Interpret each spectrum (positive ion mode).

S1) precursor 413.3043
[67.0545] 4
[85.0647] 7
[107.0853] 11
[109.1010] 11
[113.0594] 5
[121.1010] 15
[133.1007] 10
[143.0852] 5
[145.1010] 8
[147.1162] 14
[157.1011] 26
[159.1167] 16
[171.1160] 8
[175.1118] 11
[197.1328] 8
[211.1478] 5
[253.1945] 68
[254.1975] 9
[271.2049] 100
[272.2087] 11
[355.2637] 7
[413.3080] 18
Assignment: Composition C27H41O3+; not identified further. Class: Steroids and steroid derivatives. RT 6.5 min.
Peak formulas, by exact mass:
m/z 67.0545 C5H7+
m/z 85.0647 C5H9O+
m/z 107.0853 C8H11+
m/z 109.1010 C8H13+
m/z 113.0594 C6H9O2+
m/z 121.1010 C9H13+
m/z 133.1007 C10H13+
m/z 143.0852 C11H11+
m/z 145.1010 C11H13+
m/z 147.1162 C11H15+
m/z 157.1011 C12H13+
m/z 159.1167 C12H15+
m/z 171.1160 C13H15+
m/z 175.1118 C12H15O+
m/z 197.1328 C15H17+
m/z 211.1478 C16H19+
m/z 253.1945 C19H25+
m/z 271.2049 C19H27O+
m/z 355.2637 C24H35O2+ loss of C3H6O
m/z 413.3080 precursor

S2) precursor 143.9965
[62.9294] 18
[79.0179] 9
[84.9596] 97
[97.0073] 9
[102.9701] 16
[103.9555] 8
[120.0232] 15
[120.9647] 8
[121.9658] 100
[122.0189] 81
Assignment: No confident match or formula. RT 5.9 min.

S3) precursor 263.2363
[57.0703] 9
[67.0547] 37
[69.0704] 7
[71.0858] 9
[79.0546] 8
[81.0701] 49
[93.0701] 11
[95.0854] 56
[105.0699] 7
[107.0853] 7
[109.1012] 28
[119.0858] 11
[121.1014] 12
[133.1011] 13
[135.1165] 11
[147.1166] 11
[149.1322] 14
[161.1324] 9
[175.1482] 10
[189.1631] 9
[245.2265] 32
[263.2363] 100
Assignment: Composition C18H31O+; not identified further. RT 6.4 min.
Peak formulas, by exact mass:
m/z 57.0703 C4H9+
m/z 67.0547 C5H7+
m/z 69.0704 C5H9+
m/z 71.0858 C5H11+
m/z 79.0546 C6H7+
m/z 81.0701 C6H9+
m/z 93.0701 C7H9+
m/z 95.0854 C7H11+
m/z 105.0699 C8H9+
m/z 107.0853 C8H11+
m/z 109.1012 C8H13+
m/z 119.0858 C9H11+
m/z 121.1014 C9H13+
m/z 133.1011 C10H13+
m/z 135.1165 C10H15+
m/z 147.1166 C11H15+
m/z 149.1322 C11H17+
m/z 161.1324 C12H17+
m/z 175.1482 C13H19+ loss of C5H12O
m/z 189.1631 C14H21+ loss of C4H10O
m/z 245.2265 C18H29+ loss of H2O
m/z 263.2363 precursor

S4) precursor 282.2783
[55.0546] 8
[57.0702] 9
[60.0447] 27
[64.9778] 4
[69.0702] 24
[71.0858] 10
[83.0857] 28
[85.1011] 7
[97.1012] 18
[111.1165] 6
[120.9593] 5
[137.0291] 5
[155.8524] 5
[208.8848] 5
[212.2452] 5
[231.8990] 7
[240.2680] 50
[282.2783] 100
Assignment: Composition C18H36NO+; not identified further. RT 11.8 min.
Structure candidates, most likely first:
N-[(E)-hexadec-2-enyl]acetamide, CCCCCCCCCCCCCC=CCNC(C)=O as [M+H]+, p=0.44
N-[(2S,3R)-3-hydroxyhexadecan-2-yl]acetamide, CCCCCCCCCCCCCC(O)C(C)NC(C)=O as [M+H-H2O]+, p=0.08
other, p=0.48
Peak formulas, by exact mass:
m/z 55.0546 C4H7+
m/z 57.0702 C4H9+
m/z 60.0447 C2H6NO+
m/z 69.0702 C5H9+
m/z 71.0858 C5H11+
m/z 83.0857 C6H11+
m/z 85.1011 C6H13+
m/z 97.1012 C7H13+
m/z 111.1165 C8H15+
m/z 240.2680 C16H34N+ loss of C2H2O
m/z 282.2783 precursor

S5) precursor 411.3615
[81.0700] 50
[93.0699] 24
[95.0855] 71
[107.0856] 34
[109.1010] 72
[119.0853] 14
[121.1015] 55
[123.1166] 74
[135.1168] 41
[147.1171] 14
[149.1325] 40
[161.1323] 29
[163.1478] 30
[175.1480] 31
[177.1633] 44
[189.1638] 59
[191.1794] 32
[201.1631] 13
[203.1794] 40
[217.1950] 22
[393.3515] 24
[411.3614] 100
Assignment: Composition C29H47O+; not identified further. RT 7.1 min.
Peak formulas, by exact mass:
m/z 81.0700 C6H9+
m/z 93.0699 C7H9+
m/z 95.0855 C7H11+
m/z 107.0856 C8H11+
m/z 109.1010 C8H13+
m/z 119.0853 C9H11+
m/z 121.1015 C9H13+
m/z 123.1166 C9H15+
m/z 135.1168 C10H15+
m/z 147.1171 C11H15+
m/z 149.1325 C11H17+
m/z 161.1323 C12H17+
m/z 163.1478 C12H19+
m/z 175.1480 C13H19+
m/z 177.1633 C13H21+
m/z 189.1638 C14H21+
m/z 191.1794 C14H23+
m/z 201.1631 C15H21+
m/z 203.1794 C15H23+
m/z 217.1950 C16H25+
m/z 393.3515 C29H45+ loss of H2O
m/z 411.3614 precursor

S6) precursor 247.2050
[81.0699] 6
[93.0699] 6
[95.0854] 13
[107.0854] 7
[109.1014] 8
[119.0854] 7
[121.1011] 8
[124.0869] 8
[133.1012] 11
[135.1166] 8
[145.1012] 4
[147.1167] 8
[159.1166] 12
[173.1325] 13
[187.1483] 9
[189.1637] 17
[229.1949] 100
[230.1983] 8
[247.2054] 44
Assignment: Composition C17H27O+; not identified further. RT 7.1 min.
Structure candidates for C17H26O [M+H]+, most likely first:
CC(=O)CC1(C)C2CC3(CC=C2C)C(C)CCC13, p=0.13
CCC=CCC=CCC=CCC=CCCC(C)=O (in silico), p=0.03
other, p=0.84
Peak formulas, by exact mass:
m/z 81.0699 C6H9+
m/z 93.0699 C7H9+
m/z 95.0854 C7H11+
m/z 107.0854 C8H11+
m/z 109.1014 C8H13+
m/z 119.0854 C9H11+
m/z 121.1011 C9H13+
m/z 133.1012 C10H13+
m/z 135.1166 C10H15+
m/z 145.1012 C11H13+
m/z 147.1167 C11H15+
m/z 159.1166 C12H15+ loss of C5H12O
m/z 173.1325 C13H17+ loss of C4H10O
m/z 187.1483 C14H19+ loss of C3H8O
m/z 189.1637 C14H21+ loss of C3H6O
m/z 229.1949 C17H25+ loss of H2O
m/z 247.2054 precursor

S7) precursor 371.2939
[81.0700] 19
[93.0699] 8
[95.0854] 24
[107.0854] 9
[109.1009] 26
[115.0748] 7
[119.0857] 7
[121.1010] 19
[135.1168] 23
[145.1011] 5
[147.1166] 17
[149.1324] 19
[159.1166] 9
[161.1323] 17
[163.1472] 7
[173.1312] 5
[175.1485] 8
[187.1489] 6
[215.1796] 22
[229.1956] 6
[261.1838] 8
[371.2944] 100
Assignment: Composition C25H39O2+; not identified further. Class: Steroids and steroid derivatives. RT 6.7 min.
Peak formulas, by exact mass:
m/z 81.0700 C6H9+
m/z 93.0699 C7H9+
m/z 95.0854 C7H11+
m/z 107.0854 C8H11+
m/z 109.1009 C8H13+
m/z 115.0748 C6H11O2+
m/z 119.0857 C9H11+
m/z 121.1010 C9H13+
m/z 135.1168 C10H15+
m/z 145.1011 C11H13+
m/z 147.1166 C11H15+
m/z 149.1324 C11H17+
m/z 159.1166 C12H15+
m/z 161.1323 C12H17+
m/z 163.1472 C12H19+
m/z 173.1312 C13H17+
m/z 175.1485 C13H19+
m/z 215.1796 C16H23+
m/z 229.1956 C17H25+
m/z 261.1838 C17H25O2+
m/z 371.2944 precursor

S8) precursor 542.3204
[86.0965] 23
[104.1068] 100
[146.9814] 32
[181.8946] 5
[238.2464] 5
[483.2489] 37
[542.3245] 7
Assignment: C26H50NNaO7P+; most likely C26H50NO7P as [M+Na]+. No structure assigned. Class: Glycerophospholipids. RT 6.1 min.
Peak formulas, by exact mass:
m/z 86.0965 C5H12N+
m/z 104.1068 C5H14NO+
m/z 146.9814 C2H5NaO4P+
m/z 483.2489 C23H41NaO7P+ loss of C3H9N
m/z 542.3245 precursor

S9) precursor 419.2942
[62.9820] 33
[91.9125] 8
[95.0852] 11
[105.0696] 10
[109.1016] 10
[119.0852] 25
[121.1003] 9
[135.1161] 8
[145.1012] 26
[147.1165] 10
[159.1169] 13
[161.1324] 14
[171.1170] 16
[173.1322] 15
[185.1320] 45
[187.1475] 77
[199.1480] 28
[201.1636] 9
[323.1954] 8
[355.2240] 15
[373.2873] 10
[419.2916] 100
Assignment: Composition C29H39O2+; not identified further. RT 5.4 min.
Peak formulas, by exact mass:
m/z 95.0852 C7H11+
m/z 105.0696 C8H9+
m/z 109.1016 C8H13+
m/z 119.0852 C9H11+
m/z 121.1003 C9H13+
m/z 135.1161 C10H15+
m/z 145.1012 C11H13+
m/z 147.1165 C11H15+
m/z 159.1169 C12H15+
m/z 161.1324 C12H17+
m/z 171.1170 C13H15+
m/z 173.1322 C13H17+
m/z 185.1320 C14H17+
m/z 187.1475 C14H19+
m/z 199.1480 C15H19+
m/z 201.1636 C15H21+
m/z 373.2873 C28H37+ loss of CH2O2
m/z 419.2916 precursor

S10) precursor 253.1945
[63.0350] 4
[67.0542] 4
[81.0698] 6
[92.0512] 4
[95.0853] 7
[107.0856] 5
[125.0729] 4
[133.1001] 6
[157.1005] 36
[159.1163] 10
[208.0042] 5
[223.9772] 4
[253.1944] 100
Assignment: Composition C19H25+; not identified further. RT 6.5 min.
Peak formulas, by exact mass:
m/z 67.0542 C5H7+
m/z 81.0698 C6H9+
m/z 95.0853 C7H11+
m/z 107.0856 C8H11+
m/z 133.1001 C10H13+
m/z 157.1005 C12H13+ loss of C7H12
m/z 159.1163 C12H15+ loss of C7H10
m/z 253.1944 precursor

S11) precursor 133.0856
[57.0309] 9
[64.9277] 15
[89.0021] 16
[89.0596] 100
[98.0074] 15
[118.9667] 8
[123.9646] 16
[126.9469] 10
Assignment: No confident match or formula. RT 11.7 min.

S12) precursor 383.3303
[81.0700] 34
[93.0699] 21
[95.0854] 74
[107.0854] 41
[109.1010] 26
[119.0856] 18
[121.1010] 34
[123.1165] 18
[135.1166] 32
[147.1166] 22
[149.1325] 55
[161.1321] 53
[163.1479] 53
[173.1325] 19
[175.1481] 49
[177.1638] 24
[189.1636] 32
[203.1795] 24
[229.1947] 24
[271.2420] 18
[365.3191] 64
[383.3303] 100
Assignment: Composition C27H43O+; not identified further. Class: Steroids and steroid derivatives. RT 7.1 min.
Peak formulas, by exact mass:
m/z 81.0700 C6H9+
m/z 93.0699 C7H9+
m/z 95.0854 C7H11+
m/z 107.0854 C8H11+
m/z 109.1010 C8H13+
m/z 119.0856 C9H11+
m/z 121.1010 C9H13+
m/z 123.1165 C9H15+
m/z 135.1166 C10H15+
m/z 147.1166 C11H15+
m/z 149.1325 C11H17+
m/z 161.1321 C12H17+
m/z 163.1479 C12H19+
m/z 173.1325 C13H17+
m/z 175.1481 C13H19+
m/z 177.1638 C13H21+
m/z 189.1636 C14H21+
m/z 203.1795 C15H23+
m/z 229.1947 C17H25+
m/z 271.2420 C20H31+
m/z 365.3191 C27H41+ loss of H2O
m/z 383.3303 precursor

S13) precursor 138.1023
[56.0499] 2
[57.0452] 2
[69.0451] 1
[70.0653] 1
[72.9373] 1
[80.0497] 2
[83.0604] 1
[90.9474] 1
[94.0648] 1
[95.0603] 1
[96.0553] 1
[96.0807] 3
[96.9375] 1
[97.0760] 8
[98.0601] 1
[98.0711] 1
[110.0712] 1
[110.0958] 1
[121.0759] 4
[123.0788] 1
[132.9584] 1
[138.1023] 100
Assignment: Composition C7H12N3+; not identified further. RT 11.8 min.
Peak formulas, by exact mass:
m/z 56.0499 C3H6N+ loss of C4H6N2
m/z 57.0452 C2H5N2+ loss of C5H7N
m/z 69.0451 C3H5N2+ loss of C4H7N
m/z 70.0653 C4H8N+ loss of C3H4N2
m/z 80.0497 C5H6N+ loss of C2H6N2
m/z 83.0604 C4H7N2+ loss of C3H5N
m/z 94.0648 C6H8N+ loss of CH4N2
m/z 95.0603 C5H7N2+ loss of C2H5N
m/z 96.0553 C4H6N3+ loss of C3H6
m/z 96.0807 C6H10N+ loss of CH2N2
m/z 97.0760 C5H9N2+ loss of C2H3N
m/z 98.0711 C4H8N3+ loss of C3H4
m/z 110.0712 C5H8N3+ loss of C2H4
m/z 121.0759 C7H9N2+ loss of NH3
m/z 138.1023 precursor

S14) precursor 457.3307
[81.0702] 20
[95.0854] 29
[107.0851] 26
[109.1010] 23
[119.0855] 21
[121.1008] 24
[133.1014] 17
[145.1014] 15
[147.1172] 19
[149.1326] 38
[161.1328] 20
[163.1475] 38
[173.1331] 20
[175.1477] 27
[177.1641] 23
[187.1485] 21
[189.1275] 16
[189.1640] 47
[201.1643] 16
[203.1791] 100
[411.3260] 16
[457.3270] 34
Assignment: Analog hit: 3-Hydroxy-11-ursen-28,13-olide | CC1CCC23CCC4(C)C5(C)CCC6C(C)(C)C(O)CCC6(C)C5C=CC4(OC2=O)C3C1C | [M+H]+ | delta +1.9793 | +O -CH2. So [M+H]+ of C29H44O4. The link is tentative. RT 5.6 min.
Peak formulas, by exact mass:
m/z 81.0702 C6H9+
m/z 95.0854 C7H11+
m/z 107.0851 C8H11+
m/z 109.1010 C8H13+
m/z 119.0855 C9H11+
m/z 121.1008 C9H13+
m/z 133.1014 C10H13+
m/z 145.1014 C11H13+
m/z 147.1172 C11H15+
m/z 149.1326 C11H17+
m/z 161.1328 C12H17+
m/z 163.1475 C12H19+
m/z 173.1331 C13H17+
m/z 175.1477 C13H19+
m/z 177.1641 C13H21+
m/z 187.1485 C14H19+
m/z 189.1275 C13H17O+
m/z 189.1640 C14H21+
m/z 201.1643 C15H21+
m/z 203.1791 C15H23+
m/z 411.3260 C28H43O2+ loss of CH2O2
m/z 457.3270 precursor

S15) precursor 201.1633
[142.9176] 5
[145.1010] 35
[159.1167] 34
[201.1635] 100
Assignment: Composition C15H21+; not identified further. RT 8.1 min.
Peak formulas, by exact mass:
m/z 145.1010 C11H13+ loss of C4H8
m/z 159.1167 C12H15+ loss of C3H6
m/z 201.1635 precursor

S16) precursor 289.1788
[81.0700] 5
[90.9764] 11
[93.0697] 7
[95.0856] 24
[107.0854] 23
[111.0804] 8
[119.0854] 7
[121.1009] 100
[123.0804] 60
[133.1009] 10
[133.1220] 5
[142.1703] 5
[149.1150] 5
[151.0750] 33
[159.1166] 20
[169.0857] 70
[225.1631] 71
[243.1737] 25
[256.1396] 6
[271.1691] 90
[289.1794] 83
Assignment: Composition C18H25O3+; not identified further. RT 5.4 min.
Peak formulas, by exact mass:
m/z 81.0700 C6H9+
m/z 93.0697 C7H9+
m/z 95.0856 C7H11+
m/z 107.0854 C8H11+
m/z 111.0804 C7H11O+
m/z 119.0854 C9H11+
m/z 121.1009 C9H13+
m/z 123.0804 C8H11O+
m/z 133.1009 C10H13+
m/z 133.1220 C7H17O2+
m/z 151.0750 C9H11O2+
m/z 159.1166 C12H15+
m/z 169.0857 C9H13O3+
m/z 225.1631 C17H21+ loss of CH2O2 + H2O
m/z 243.1737 C17H23O+ loss of CH2O2
m/z 271.1691 C18H23O2+ loss of H2O
m/z 289.1794 precursor

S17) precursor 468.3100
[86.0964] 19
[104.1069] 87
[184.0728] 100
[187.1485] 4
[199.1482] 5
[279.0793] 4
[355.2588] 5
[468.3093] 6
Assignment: Composition C22H47NO7P+; not identified further. RT 5.7 min.
Peak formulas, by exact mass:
m/z 86.0964 C5H12N+
m/z 104.1069 C5H14NO+
m/z 184.0728 C5H15NO4P+
m/z 187.1485 C14H19+
m/z 199.1482 C15H19+
m/z 355.2588 C17H40O5P+
m/z 468.3093 precursor

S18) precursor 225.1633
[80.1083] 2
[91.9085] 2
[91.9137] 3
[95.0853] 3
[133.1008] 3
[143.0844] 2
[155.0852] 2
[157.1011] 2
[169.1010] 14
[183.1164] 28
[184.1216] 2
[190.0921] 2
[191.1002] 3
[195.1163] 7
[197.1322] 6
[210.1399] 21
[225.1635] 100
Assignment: Composition C17H21+; not identified further. RT 5.8 min.
Peak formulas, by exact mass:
m/z 95.0853 C7H11+
m/z 133.1008 C10H13+ loss of C7H8
m/z 143.0844 C11H11+ loss of C6H10
m/z 155.0852 C12H11+ loss of C5H10
m/z 157.1011 C12H13+ loss of C5H8
m/z 169.1010 C13H13+ loss of C4H8
m/z 183.1164 C14H15+ loss of C3H6
m/z 195.1163 C15H15+ loss of C2H6
m/z 197.1322 C15H17+ loss of C2H4
m/z 210.1399 C16H18+•
m/z 225.1635 precursor

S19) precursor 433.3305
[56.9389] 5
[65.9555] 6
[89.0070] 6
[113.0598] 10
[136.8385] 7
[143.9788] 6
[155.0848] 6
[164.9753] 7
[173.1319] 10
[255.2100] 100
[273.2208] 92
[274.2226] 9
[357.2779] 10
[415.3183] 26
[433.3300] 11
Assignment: Composition C27H45O4+; not identified further. RT 5.7 min.
Peak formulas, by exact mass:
m/z 113.0598 C6H9O2+
m/z 155.0848 C12H11+
m/z 173.1319 C13H17+
m/z 255.2100 C19H27+
m/z 273.2208 C19H29O+
m/z 357.2779 C24H37O2+ loss of C3H8O2
m/z 415.3183 C27H43O3+ loss of H2O
m/z 433.3300 precursor

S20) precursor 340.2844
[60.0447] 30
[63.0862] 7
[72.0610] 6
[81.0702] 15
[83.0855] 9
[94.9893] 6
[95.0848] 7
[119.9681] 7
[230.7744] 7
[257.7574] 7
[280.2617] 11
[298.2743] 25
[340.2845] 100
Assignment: Composition C20H38NO3+; not identified further. RT 7.2 min.
Structure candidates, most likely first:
N-(4-oxo-6-tridecyloxan-3-yl)acetamide, CCCCCCCCCCCCCC1CC(=O)C(NC(C)=O)CO1 as [M+H]+, p=0.06
N-16:0 L-Serine MeEster, CCCCCCCCCCCCCCCC(=O)NC(CO)C(=O)OC as [M+H-H2O]+, p=0.05
[(Z,2S,3R)-2-acetamidohexadec-11-en-3-yl] acetate, CCCCC=CCCCCCCCC(OC(C)=O)C(C)NC(C)=O as [M+H]+, p=0.05
other, p=0.84
Peak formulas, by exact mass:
m/z 60.0447 C2H6NO+
m/z 81.0702 C6H9+
m/z 83.0855 C6H11+
m/z 95.0848 C7H11+
m/z 298.2743 C18H36NO2+ loss of C2H2O
m/z 340.2845 precursor

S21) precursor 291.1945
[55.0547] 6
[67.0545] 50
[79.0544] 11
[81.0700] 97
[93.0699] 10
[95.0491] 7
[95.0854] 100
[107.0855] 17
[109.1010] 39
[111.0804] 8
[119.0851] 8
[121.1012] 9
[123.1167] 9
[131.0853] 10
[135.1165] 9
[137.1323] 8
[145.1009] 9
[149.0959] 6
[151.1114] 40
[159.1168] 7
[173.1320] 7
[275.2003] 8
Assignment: Composition C18H27O3+; not identified further. RT 5.6 min.
Peak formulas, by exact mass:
m/z 55.0547 C4H7+
m/z 67.0545 C5H7+
m/z 79.0544 C6H7+
m/z 81.0700 C6H9+
m/z 93.0699 C7H9+
m/z 95.0491 C6H7O+
m/z 95.0854 C7H11+
m/z 107.0855 C8H11+
m/z 109.1010 C8H13+
m/z 111.0804 C7H11O+
m/z 119.0851 C9H11+
m/z 121.1012 C9H13+
m/z 123.1167 C9H15+
m/z 131.0853 C10H11+
m/z 135.1165 C10H15+
m/z 137.1323 C10H17+
m/z 145.1009 C11H13+
m/z 149.0959 C10H13O+
m/z 151.1114 C10H15O+
m/z 159.1168 C12H15+
m/z 173.1320 C13H17+

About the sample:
Source: Mus musculus
Acquired on: Q Exactive
Sample metadata: strain: C57BL/6N; material: stool; latitude and longitude as deposited: 42.06 N, 87.67 W; sleep: sleep deprivation; method: C18 reverse phase, positive mode, Q Exactive; time: necropsy; treatment: BBS (control); extract: methanol-water (1:1)
Project: ONR Primary - Stool
